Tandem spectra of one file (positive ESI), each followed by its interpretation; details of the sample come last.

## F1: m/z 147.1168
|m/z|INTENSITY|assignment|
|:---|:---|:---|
|55.0551|12|C4H7+|
|65.0393|3||
|67.0549|3||
|69.0706|2||
|79.0548|9|C6H7+|
|91.0547|51|C7H7+|
|93.0704|3||
|103.0545|4|C8H7+|
|105.0702|87|C8H9+|
|106.0734|7||
|107.0858|5|C8H11+|
|115.0544|3||
|117.0701|15|C9H9+|
|119.0495|10||
|119.0858|100|C9H11+|
|120.0892|6||
|131.0856|2||
|132.0935|7||
|145.1012|9||
|147.1168|52|precursor|
Annotation: Composition C11H15+; not identified further. Energy setting: 27.5.

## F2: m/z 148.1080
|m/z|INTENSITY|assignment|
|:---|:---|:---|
|60.0564|21||
|65.0394|54||
|70.0659|100|C4H8N+|
|71.0499|36|C4H7O+|
|84.0450|36|C4H6NO+|
|88.0763|6|C4H10NO+|
|93.0339|11||
|98.0367|3||
|102.0552|5|C4H8NO2+|
|105.0579|2||
|111.0443|8||
|112.0875|2||
|120.0811|5||
|121.0287|65||
|121.0397|21||
|130.0501|2||
|130.0650|2||
|130.0976|44|C5H12N3O+|
|131.1015|2||
|133.0524|4||
|148.1080|3|precursor|
Annotation: Likely formula C5H13N3O2 ([M+H]+, ion C5H14N3O2+). Energy setting: 27.5.
Possible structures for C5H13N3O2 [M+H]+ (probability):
- 2-(4,4-dihydroxybutyl)guanidine, NC(N)=NCCCC(O)O (0.44)
- not listed (0.56)

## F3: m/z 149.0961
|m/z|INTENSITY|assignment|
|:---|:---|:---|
|53.0394|13|C4H5+|
|55.0187|11|C3H3O+|
|55.0550|5|C4H7+|
|65.0394|89|C5H5+|
|67.0549|5|C5H7+|
|69.0343|15|C4H5O+|
|69.0707|5|C5H9+|
|79.0549|44|C6H7+|
|81.0705|14|C6H9+|
|91.0548|77|C7H7+|
|93.0340|20|C6H5O+|
|93.0704|100|C7H9+|
|95.0496|13|C6H7O+|
|103.0546|13|C8H7+|
|105.0703|49|C8H9+|
|106.0417|8||
|107.0495|5|C7H7O+|
|107.0860|27|C8H11+|
|111.0445|10||
|116.0621|12|C9H8+•|
|119.0857|8|C9H11+|
|121.0286|94||
|121.0397|25||
|121.0648|30|C8H9O+|
|121.1015|44|C9H13+|
|131.0858|25|C10H11+|
|134.0729|5||
|149.0961|56|precursor|
Annotation: Composition C10H13O+; not identified further. Energy setting: 27.5.

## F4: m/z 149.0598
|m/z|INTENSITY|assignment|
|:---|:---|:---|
|53.0394|24|C4H5+|
|55.0187|50|C3H3O+|
|55.0551|7||
|65.0394|99|C5H5+|
|67.0549|8|C5H7+|
|69.0707|11||
|69.9222|6||
|77.0393|6|C6H5+|
|79.0549|39|C6H7+|
|81.0342|7|C5H5O+|
|81.0706|28||
|91.0548|81|C7H7+|
|93.0340|19|C6H5O+|
|93.0704|100|C7H9+|
|94.0737|6||
|95.0496|27|C6H7O+|
|103.0547|59|C8H7+|
|105.0451|12||
|105.0703|20|C8H9+|
|107.0859|38||
|111.0444|14|C6H7O2+|
|121.0286|93|C7H5O2+|
|121.0397|27||
|121.0650|45|C8H9O+|
|121.1013|26||
|122.0320|6||
|131.0495|8|C9H7O+|
|149.0598|18|precursor|
Annotation: Composition C9H9O2+; not identified further. Energy setting: 27.5.

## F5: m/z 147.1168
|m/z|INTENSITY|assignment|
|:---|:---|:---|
|55.0552|10|C4H7+|
|64.9281|13||
|65.0391|2||
|67.0551|2||
|69.0706|3||
|79.0551|8|C6H7+|
|91.0548|39|C7H7+|
|93.0704|4||
|103.0546|7|C8H7+|
|105.0703|92|C8H9+|
|106.0735|6||
|107.0858|5|C8H11+|
|116.0623|3||
|117.0702|15|C9H9+|
|119.0499|2||
|119.0859|100|C9H11+|
|120.0891|8||
|123.9646|16||
|130.0656|2||
|131.0857|2||
|132.0939|6||
|133.0521|4||
|145.1012|9||
|147.1169|56|precursor|
Annotation: Composition C11H15+; not identified further. Energy setting: 27.5.

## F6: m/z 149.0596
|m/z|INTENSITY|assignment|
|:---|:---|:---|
|53.0395|12|C4H5+|
|55.0187|30|C3H3O+|
|65.0394|100|C5H5+|
|66.0426|4||
|77.0394|3||
|79.0549|8|C6H7+|
|81.0340|4|C5H5O+|
|81.0707|3||
|91.0548|32|C7H7+|
|93.0340|19|C6H5O+|
|93.0704|19|C7H9+|
|95.0497|12|C6H7O+|
|98.0369|5||
|103.0547|29|C8H7+|
|105.0453|6||
|105.0702|2||
|107.0496|2||
|107.0860|5||
|111.0444|15|C6H7O2+|
|121.0287|100|C7H5O2+|
|121.0397|35||
|121.0649|21|C8H9O+|
|121.1016|3||
|122.0320|6||
|131.0495|3||
|149.0597|8|precursor|
Annotation: Composition C9H9O2+; not identified further. Energy setting: 27.5.

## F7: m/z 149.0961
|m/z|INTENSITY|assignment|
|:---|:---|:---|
|53.0394|12|C4H5+|
|55.0186|11|C3H3O+|
|55.0550|7|C4H7+|
|65.0394|74|C5H5+|
|69.0343|14|C4H5O+|
|79.0549|42|C6H7+|
|81.0705|16|C6H9+|
|91.0548|100|C7H7+|
|93.0339|11|C6H5O+|
|93.0704|76|C7H9+|
|95.0497|14|C6H7O+|
|103.0546|22|C8H7+|
|105.0703|55|C8H9+|
|106.0417|11|C7H6O+•|
|107.0858|31|C8H11+|
|109.0653|9|C7H9O+|
|111.0447|12||
|115.0544|11|C9H7+|
|116.0624|26|C9H8+•|
|119.0494|12|C8H7O+|
|119.0859|9|C9H11+|
|121.0286|78||
|121.0397|26||
|121.0650|35|C8H9O+|
|121.1013|43|C9H13+|
|129.0701|8||
|131.0856|33|C10H11+|
|149.0961|82|precursor|
Annotation: Composition C10H13O+; not identified further. Energy setting: 27.5.

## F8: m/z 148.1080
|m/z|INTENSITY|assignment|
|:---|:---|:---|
|56.0503|4|C3H6N+|
|60.0565|21||
|65.0394|36||
|70.0659|100|C4H8N+|
|71.0499|42|C4H7O+|
|84.0450|64|C4H6NO+|
|85.0483|5||
|88.0763|5|C4H10NO+|
|93.0340|9||
|102.0554|9|C4H8NO2+|
|111.0442|5||
|112.0872|3||
|121.0288|44||
|121.0399|14||
|130.0498|6||
|130.0975|48|C5H12N3O+|
Annotation: Likely formula C5H13N3O2 ([M+H]+, ion C5H14N3O2+). Energy setting: 27.5.
Possible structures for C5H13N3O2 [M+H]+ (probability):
- 2-(4,4-dihydroxybutyl)guanidine, NC(N)=NCCCC(O)O (0.44)
- not listed (0.56)

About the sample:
Source given for the study: Callistemon rigidus
MS platform: Q Exactive
Dataset: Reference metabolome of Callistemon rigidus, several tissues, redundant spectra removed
